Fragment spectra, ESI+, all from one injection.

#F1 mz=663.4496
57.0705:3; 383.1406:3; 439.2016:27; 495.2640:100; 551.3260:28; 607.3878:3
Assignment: Neutral formula C42H63O4P ([M+H]+); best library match Tris(2,4-di-tert-butylphenyl)phosphate, SMILES CC(C)(C)c1ccc(OP(=O)(Oc2ccc(C(C)(C)C)cc2C(C)(C)C)Oc2ccc(C(C)(C)C)cc2C(C)(C)C)c(C(C)(C)C)c1. RT 18.9 min.
Peaks: 383.1406 C22H24O4P+; 439.2016 C26H32O4P+; 495.2640 C30H40O4P+; 551.3260 C34H48O4P+; 607.3878 C38H56O4P+ (C4H8 lost)

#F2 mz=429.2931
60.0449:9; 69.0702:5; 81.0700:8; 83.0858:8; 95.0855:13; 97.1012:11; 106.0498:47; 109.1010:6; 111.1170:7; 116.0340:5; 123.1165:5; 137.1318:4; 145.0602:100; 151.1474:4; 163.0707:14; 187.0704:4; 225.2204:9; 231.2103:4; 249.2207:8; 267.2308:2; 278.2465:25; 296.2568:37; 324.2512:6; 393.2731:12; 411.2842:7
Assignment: Likely formula C22H40N2O6 ([M+H]+, ion C22H41N2O6+). RT 19.0 min.
Peaks: 60.0449 C2H6NO+; 69.0702 C5H9+; 81.0700 C6H9+; 83.0858 C6H11+; 95.0855 C7H11+; 97.1012 C7H13+; 106.0498 C3H8NO3+; 109.1010 C8H13+; 111.1170 C8H15+; 116.0340 C4H6NO3+; 123.1165 C9H15+; 145.0602 C5H9N2O3+; 151.1474 C11H19+; 163.0707 C5H11N2O4+; 225.2204 C15H29O+; 249.2207 C17H29O+; 278.2465 C18H32NO+; 296.2568 C18H34NO2+; 393.2731 C22H37N2O4+ (2 H2O lost); 411.2842 C22H39N2O5+ (H2O lost)

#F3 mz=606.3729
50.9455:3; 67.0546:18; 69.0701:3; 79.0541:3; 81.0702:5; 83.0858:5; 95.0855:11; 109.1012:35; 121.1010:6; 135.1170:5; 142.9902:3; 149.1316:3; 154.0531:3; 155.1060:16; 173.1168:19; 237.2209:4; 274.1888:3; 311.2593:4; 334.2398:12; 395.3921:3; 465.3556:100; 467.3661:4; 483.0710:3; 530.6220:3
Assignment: Ion formula C30H57NO9P+; adduct and structure open. Class: Glycerophospholipids. RT 18.9 min.
Peaks: 67.0546 C5H7+; 81.0702 C6H9+; 83.0858 C6H11+; 95.0855 C7H11+; 109.1012 C8H13+; 121.1010 C9H13+; 135.1170 C10H15+; 155.1060 C9H15O2+; 173.1168 C9H17O3+; 465.3556 C28H49O5+

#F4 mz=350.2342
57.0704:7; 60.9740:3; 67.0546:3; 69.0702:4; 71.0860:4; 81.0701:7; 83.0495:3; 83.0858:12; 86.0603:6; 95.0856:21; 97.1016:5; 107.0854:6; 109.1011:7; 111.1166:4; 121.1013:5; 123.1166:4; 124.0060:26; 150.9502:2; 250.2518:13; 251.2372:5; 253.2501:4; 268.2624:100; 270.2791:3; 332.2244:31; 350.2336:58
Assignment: Likely formula C17H35NO4S ([M+H]+, ion C17H36NO4S+). RT 19.1 min.
Peaks: 57.0704 C4H9+; 69.0702 C5H9+; 71.0860 C5H11+; 81.0701 C6H9+; 83.0858 C6H11+; 86.0603 C4H8NO+; 95.0856 C7H11+; 97.1016 C7H13+; 107.0854 C8H11+; 109.1011 C8H13+; 111.1166 C8H15+; 121.1013 C9H13+; 124.0060 C2H6NO3S+; 250.2518 C17H32N+ (H4O4S lost); 251.2372 C17H31O+ (H5NO3S lost); 268.2624 C17H34NO+ (H2O3S lost); 332.2244 C17H34NO3S+ (H2O lost); 350.2336 C17H36NO4S+ precursor

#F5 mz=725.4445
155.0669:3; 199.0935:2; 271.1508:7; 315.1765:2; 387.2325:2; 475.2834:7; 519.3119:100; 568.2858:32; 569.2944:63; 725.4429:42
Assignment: Unassigned. RT 18.9 min.

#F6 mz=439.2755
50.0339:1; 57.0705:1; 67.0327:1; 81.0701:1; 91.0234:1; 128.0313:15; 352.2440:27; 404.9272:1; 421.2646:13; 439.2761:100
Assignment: Likely formula C21H40N2O6 ([M+Na]+, ion C21H40N2NaO6+). RT 19.1 min.
Candidates for C21H40N2O6 [M+Na]+, with the chance of each: CCCCCCCCCCCCCC(O)CC(=O)NCC(=O)NC(CO)C(=O)O (in silico): 7%; CC(C)CCCCCCCCCCC(O)CC(=O)NCC(=O)NC(CO)C(=O)O (in silico): 5%; other: 88%
Peaks: 57.0705 C4H9+; 81.0701 C6H9+; 128.0313 C3H7NNaO3+; 352.2440 C18H35NNaO4+ (C3H5NO2 lost); 439.2761 C21H40N2NaO6+ precursor

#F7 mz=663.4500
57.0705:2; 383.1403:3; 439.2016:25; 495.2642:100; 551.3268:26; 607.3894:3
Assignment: Level 2: Tris(2,4-di-tert-butylphenyl)phosphate | C42H63O4P | [M+H]+ | CC(C)(C)c1ccc(OP(=O)(Oc2ccc(C(C)(C)C)cc2C(C)(C)C)Oc2ccc(C(C)(C)C)cc2C(C)(C)C)c(C(C)(C)C)c1. RT 19.1 min.
Peaks: 383.1403 C22H24O4P+; 439.2016 C26H32O4P+; 495.2642 C30H40O4P+; 551.3268 C34H48O4P+; 607.3894 C38H56O4P+ (C4H8 lost)

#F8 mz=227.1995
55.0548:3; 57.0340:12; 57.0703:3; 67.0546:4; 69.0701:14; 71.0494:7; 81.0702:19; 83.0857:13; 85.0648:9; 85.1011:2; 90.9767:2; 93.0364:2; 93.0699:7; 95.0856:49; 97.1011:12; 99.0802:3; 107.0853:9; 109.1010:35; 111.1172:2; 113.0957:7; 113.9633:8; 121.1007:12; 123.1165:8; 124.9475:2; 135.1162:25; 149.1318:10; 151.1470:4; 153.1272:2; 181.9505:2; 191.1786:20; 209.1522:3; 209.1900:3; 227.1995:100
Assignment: Likely formula C14H26O2 ([M+H]+, ion C14H27O2+). RT 19.1 min.
Candidates for C14H26O2 [M+H]+, with the chance of each: oxacyclopentadecan-8-one, O=C1CCCCCCCOCCCCCC1: 6%; 14-hydroxytetradec-9-en-2-one, CC(=O)CCCCCCC=CCCCCO: 5%; tetradeca-5,9-diene-1,14-diol, OCCCCC=CCCC=CCCCCO: 4%; other: 85%
Peaks: 55.0548 C4H7+; 57.0340 C3H5O+; 57.0703 C4H9+; 67.0546 C5H7+; 69.0701 C5H9+; 71.0494 C4H7O+; 81.0702 C6H9+; 83.0857 C6H11+; 85.0648 C5H9O+; 85.1011 C6H13+; 93.0699 C7H9+; 95.0856 C7H11+; 97.1011 C7H13+; 99.0802 C6H11O+; 107.0853 C8H11+; 109.1010 C8H13+; 111.1172 C8H15+; 113.0957 C7H13O+; 121.1007 C9H13+; 123.1165 C9H15+; 149.1318 C11H17+ (C3H10O2 lost); 151.1470 C11H19+ (C3H8O2 lost); 153.1272 C10H17O+ (C4H10O lost); 191.1786 C14H23+ (2 H2O lost); 209.1900 C14H25O+ (H2O lost); 227.1995 C14H27O2+ precursor

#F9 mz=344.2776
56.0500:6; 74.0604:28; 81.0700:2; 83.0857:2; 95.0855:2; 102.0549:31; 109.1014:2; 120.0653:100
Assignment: Ion formula C19H38NO4+; adduct and structure open. Class: Carboxylic acids and derivatives. RT 19.0 min.
Peaks: 56.0500 C3H6N+; 74.0604 C3H8NO+; 102.0549 C4H8NO2+; 120.0653 C4H10NO3+

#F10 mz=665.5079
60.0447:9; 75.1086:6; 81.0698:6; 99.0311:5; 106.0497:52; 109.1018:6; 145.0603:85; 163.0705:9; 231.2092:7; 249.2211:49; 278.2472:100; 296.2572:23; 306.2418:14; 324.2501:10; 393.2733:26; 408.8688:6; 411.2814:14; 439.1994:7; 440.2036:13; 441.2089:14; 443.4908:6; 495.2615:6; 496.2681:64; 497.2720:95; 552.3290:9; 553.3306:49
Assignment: Likely formula C38H68N2O7 ([M+H]+, ion C38H69N2O7+). Class: Carboxylic acids and derivatives. RT 19.0 min.
Candidates for C38H68N2O7 [M+H]+, with the chance of each: CCCCCCC=CCCCCCCCC(=O)OC(C=CCCCCCCC)CCCCCCC(=O)NCC(=O)NC(CO)C(=O)O: 43%; other: 57%
Peaks: 60.0447 C2H6NO+; 81.0698 C6H9+; 106.0497 C3H8NO3+; 109.1018 C8H13+; 145.0603 C5H9N2O3+; 163.0705 C5H11N2O4+; 249.2211 C17H29O+; 278.2472 C18H32NO+; 296.2572 C18H34NO2+; 306.2418 C19H32NO2+; 393.2733 C22H37N2O4+

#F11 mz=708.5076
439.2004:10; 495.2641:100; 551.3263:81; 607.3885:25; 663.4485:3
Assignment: No annotation. RT 18.9 min.

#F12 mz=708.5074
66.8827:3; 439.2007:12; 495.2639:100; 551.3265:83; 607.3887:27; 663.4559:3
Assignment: Not annotated. RT 19.1 min.

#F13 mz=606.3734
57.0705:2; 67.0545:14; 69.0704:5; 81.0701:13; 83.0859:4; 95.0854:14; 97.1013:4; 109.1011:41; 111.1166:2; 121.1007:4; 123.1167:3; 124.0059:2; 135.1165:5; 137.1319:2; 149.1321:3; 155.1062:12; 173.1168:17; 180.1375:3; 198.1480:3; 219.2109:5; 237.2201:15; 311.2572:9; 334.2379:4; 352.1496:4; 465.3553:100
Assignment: Ion formula C30H57NO9P+; adduct and structure open. RT 19.1 min.
Peaks: 67.0545 C5H7+; 69.0704 C5H9+; 81.0701 C6H9+; 83.0859 C6H11+; 95.0854 C7H11+; 109.1011 C8H13+; 121.1007 C9H13+; 135.1165 C10H15+; 155.1062 C9H15O2+; 173.1168 C9H17O3+; 219.2109 C16H27+; 237.2201 C16H29O+; 311.2572 C19H35O3+; 334.2379 C20H32NO3+; 465.3553 C28H49O5+

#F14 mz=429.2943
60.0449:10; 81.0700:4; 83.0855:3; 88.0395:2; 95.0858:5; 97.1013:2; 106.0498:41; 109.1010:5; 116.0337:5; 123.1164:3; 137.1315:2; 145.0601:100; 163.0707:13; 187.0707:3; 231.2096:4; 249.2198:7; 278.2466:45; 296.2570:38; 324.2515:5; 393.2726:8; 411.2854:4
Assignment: Likely formula C22H40N2O6 ([M+H]+, ion C22H41N2O6+). RT 18.8 min.
Peaks: 60.0449 C2H6NO+; 95.0858 C7H11+; 106.0498 C3H8NO3+; 109.1010 C8H13+; 116.0337 C4H6NO3+; 145.0601 C5H9N2O3+; 163.0707 C5H11N2O4+; 249.2198 C17H29O+; 278.2466 C18H32NO+; 296.2570 C18H34NO2+; 324.2515 C19H34NO3+; 393.2726 C22H37N2O4+ (2 H2O lost); 411.2854 C22H39N2O5+ (H2O lost)

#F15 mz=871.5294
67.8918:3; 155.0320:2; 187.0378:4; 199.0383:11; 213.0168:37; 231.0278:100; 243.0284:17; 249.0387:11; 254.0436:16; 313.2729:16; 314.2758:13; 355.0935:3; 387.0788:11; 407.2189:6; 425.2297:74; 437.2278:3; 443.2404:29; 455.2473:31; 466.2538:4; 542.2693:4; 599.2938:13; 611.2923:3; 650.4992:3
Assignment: Unassigned. RT 19.0 min.

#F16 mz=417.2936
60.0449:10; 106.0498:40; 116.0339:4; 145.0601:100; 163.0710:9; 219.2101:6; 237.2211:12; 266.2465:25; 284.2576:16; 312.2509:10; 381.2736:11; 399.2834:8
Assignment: Likely formula C21H40N2O6 ([M+H]+, ion C21H41N2O6+). Class: Carboxylic acids and derivatives. RT 18.9 min.
Candidates for C21H40N2O6 [M+H]+, with the chance of each: CCCCCCCCCCCCCC(O)CC(=O)NCC(=O)NC(CO)C(=O)O (in silico): 15%; CC(C)CCCCCCCCCCC(O)CC(=O)NCC(=O)NC(CO)C(=O)O (in silico): 6%; other: 79%
Peaks: 60.0449 C2H6NO+; 106.0498 C3H8NO3+; 116.0339 C4H6NO3+; 145.0601 C5H9N2O3+; 163.0710 C5H11N2O4+; 219.2101 C16H27+; 237.2211 C16H29O+; 266.2465 C17H32NO+; 284.2576 C17H34NO2+; 381.2736 C21H37N2O4+ (2 H2O lost); 399.2834 C21H39N2O5+ (H2O lost)

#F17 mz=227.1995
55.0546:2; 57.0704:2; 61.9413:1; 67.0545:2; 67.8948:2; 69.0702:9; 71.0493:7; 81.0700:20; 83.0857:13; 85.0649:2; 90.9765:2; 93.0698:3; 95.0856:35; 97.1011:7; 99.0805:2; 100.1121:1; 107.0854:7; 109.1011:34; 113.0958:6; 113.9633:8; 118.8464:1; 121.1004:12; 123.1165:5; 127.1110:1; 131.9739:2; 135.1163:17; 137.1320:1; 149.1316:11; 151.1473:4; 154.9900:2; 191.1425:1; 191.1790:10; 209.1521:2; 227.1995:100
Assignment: Likely formula C14H26O2 ([M+H]+, ion C14H27O2+). RT 18.9 min.
Candidates for C14H26O2 [M+H]+, with the chance of each: oxacyclopentadecan-8-one, O=C1CCCCCCCOCCCCCC1: 6%; 14-hydroxytetradec-9-en-2-one, CC(=O)CCCCCCC=CCCCCO: 5%; tetradeca-5,9-diene-1,14-diol, OCCCCC=CCCC=CCCCCO: 4%; other: 85%
Peaks: 55.0546 C4H7+; 57.0704 C4H9+; 67.0545 C5H7+; 69.0702 C5H9+; 71.0493 C4H7O+; 81.0700 C6H9+; 83.0857 C6H11+; 85.0649 C5H9O+; 93.0698 C7H9+; 95.0856 C7H11+; 97.1011 C7H13+; 99.0805 C6H11O+; 107.0854 C8H11+; 109.1011 C8H13+; 113.0958 C7H13O+; 121.1004 C9H13+; 123.1165 C9H15+; 137.1320 C10H17+ (C4H10O2 lost); 149.1316 C11H17+ (C3H10O2 lost); 151.1473 C11H19+ (C3H8O2 lost); 191.1790 C14H23+ (2 H2O lost); 227.1995 C14H27O2+ precursor

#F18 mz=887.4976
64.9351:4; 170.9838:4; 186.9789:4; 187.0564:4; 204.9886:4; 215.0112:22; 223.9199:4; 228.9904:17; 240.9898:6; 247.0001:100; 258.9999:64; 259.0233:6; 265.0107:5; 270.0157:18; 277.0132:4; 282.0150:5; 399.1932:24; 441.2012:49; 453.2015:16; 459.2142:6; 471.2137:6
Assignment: No confident match or formula. RT 19.0 min.

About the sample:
Organism or sample type: Lutibacter oceani
Acquired on: Q Exactive Plus
Preparation in this study: Bacterial metabolite extracts analysed on a Q Exactive Plus LC-MS/MS.
Run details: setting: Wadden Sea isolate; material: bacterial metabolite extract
Study: microbeMASST submission MPI Bremen
Keywords: Bacteria, Metabolite extract
Accession: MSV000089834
